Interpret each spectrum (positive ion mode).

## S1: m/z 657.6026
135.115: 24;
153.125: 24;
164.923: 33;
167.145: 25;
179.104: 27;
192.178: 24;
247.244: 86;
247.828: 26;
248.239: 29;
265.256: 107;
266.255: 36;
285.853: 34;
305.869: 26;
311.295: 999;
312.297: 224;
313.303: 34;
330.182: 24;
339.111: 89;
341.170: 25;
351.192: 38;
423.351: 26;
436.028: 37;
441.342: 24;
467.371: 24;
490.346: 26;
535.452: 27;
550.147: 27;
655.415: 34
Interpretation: Ion formula C40H81O6+; adduct and structure open. Class: Fatty Acyls. This ion alone may not settle the call. Estimated probability 0.93. Elutes at 5.5 min.

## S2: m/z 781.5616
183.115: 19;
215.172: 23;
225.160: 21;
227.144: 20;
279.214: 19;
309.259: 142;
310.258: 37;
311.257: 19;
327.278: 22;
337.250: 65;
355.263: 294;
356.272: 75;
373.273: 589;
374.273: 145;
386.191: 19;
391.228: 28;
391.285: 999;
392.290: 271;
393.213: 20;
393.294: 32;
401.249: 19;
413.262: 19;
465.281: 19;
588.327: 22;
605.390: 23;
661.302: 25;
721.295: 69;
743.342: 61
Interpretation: Assigned ions: 391.285 C24H39O4+, 373.273 C24H37O3+, 355.263 C24H35O2+. Ion formula C48H77O8+; adduct and structure open. Class: Steroids and steroid derivatives. Estimated probability 0.94. Elutes at 3.9 min.

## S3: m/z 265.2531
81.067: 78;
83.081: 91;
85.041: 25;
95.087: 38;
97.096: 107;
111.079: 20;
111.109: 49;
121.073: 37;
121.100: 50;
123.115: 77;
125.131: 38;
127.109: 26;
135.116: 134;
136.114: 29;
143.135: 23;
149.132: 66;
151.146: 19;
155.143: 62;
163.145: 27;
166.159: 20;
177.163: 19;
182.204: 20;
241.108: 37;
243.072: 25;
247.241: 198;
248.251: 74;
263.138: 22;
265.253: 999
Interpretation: Main product ions: 247.241 C18H31+, 135.116 C10H15+, 123.115 C9H15+. Ion formula C18H33O+; adduct and structure open. Estimated probability 1.00. Elutes at 4.8 min.

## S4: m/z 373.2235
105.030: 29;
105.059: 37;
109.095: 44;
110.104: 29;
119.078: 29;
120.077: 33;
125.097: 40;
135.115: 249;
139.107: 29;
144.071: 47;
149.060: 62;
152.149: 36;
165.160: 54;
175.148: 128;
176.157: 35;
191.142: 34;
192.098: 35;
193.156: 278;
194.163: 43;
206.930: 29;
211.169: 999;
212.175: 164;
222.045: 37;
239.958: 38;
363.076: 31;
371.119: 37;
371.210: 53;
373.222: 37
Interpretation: C19H33O7+; most likely C19H32O7 as [M+H]+. No structure assigned. Estimated probability 0.91. Elutes at 2.8 min.

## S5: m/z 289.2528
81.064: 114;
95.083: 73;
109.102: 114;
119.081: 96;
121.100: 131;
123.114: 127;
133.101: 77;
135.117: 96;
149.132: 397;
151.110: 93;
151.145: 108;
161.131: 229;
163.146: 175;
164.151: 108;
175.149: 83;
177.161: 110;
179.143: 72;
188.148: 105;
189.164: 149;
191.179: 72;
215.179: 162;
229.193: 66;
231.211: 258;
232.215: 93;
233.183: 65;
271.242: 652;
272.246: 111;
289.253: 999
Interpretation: Ion formula C20H33O+; adduct and structure open. Estimated probability 1.00. Elutes at 4.5 min.

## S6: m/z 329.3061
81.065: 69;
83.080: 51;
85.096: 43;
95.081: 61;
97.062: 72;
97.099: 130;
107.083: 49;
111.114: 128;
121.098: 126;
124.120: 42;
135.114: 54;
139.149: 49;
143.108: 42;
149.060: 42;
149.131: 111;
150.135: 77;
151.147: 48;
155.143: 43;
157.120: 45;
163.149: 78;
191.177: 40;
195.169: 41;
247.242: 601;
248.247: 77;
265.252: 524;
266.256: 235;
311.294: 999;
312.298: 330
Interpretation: C20H41O3+; most likely C20H40O3 as [M+H]+. No structure assigned. Class: Fatty Acyls. Estimated probability 0.97. Elutes at 5.5 min.
Possible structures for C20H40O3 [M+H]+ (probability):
  ethyl 12-hydroxyoctadecanoate, CCCCCCC(O)CCCCCCCCCCC(=O)OCC, p=0.09
  ethyl 10-hydroxyoctadecanoate, CCCCCCCCC(O)CCCCCCCCC(=O)OCC, p=0.07
  ethyl 9-hydroxyoctadecanoate, CCCCCCCCCC(O)CCCCCCCC(=O)OCC, p=0.06
  something else, p=0.78

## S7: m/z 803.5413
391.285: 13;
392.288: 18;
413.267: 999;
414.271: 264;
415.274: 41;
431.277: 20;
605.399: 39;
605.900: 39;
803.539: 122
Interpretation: Ion formula C48H76NaO8+; adduct and structure open. Estimated probability 1.00. Elutes at 3.9 min.

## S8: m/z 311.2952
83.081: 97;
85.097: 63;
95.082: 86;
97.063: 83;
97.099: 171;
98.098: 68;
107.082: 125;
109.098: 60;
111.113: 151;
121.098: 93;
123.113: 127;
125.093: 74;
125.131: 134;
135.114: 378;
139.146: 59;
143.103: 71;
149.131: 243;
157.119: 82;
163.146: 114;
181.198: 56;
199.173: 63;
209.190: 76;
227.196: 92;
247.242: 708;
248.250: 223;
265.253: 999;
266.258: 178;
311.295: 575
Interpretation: Fragments: 265.253 C18H33O+, 247.242 C18H31+, 149.131 C11H17+, 125.131 C9H17+. C20H39O2+; most likely C20H38O2 as [M+H]+. No structure assigned. Class: Fatty Acyls. Estimated probability 0.95. Elutes at 5.5 min.

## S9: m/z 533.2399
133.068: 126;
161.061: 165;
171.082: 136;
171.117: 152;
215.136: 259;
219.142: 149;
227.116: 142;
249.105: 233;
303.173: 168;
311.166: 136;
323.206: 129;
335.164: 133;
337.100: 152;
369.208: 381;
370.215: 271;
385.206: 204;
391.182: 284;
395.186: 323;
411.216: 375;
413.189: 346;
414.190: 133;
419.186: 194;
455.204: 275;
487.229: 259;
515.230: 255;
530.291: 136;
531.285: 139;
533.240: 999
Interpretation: Main product ions: 515.230 C32H30F3N2O+, 413.189 C28H26FO2+, 161.061 C10H9O2+. Best formula C32H31F3N2O2 as [M+H]+; not identified further. Elutes at 3.0 min.

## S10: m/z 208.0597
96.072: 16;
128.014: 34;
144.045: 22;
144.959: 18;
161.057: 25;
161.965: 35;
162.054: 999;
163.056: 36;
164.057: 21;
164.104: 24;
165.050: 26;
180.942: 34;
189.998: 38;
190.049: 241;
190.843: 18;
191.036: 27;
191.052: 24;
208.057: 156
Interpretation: C10H10NO4+; most likely C10H9NO4 as [M+H]+. No structure assigned. Estimated probability 0.96. Elutes at 2.1 min.
Possible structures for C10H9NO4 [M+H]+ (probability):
  2-(6-hydroxy-2-oxo-1,3-dihydroindol-3-yl)acetic acid, O=C(O)CC1C(=O)Nc2cc(O)ccc21, p=0.08
  2-(7-hydroxy-2-oxo-1,3-dihydroindol-3-yl)acetic acid, O=C(O)CC1C(=O)Nc2c(O)cccc21, p=0.07
  2-(5-hydroxy-2-oxo-1,3-dihydroindol-3-yl)acetic acid, O=C(O)CC1C(=O)Nc2ccc(O)cc21 (in silico), p=0.05
  something else, p=0.80

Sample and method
Organism: Homo sapiens
Acquired on: maXis
Study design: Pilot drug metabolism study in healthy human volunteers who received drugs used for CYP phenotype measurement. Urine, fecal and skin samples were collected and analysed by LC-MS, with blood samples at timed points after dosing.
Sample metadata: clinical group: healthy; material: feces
Project: DrugMetabolism
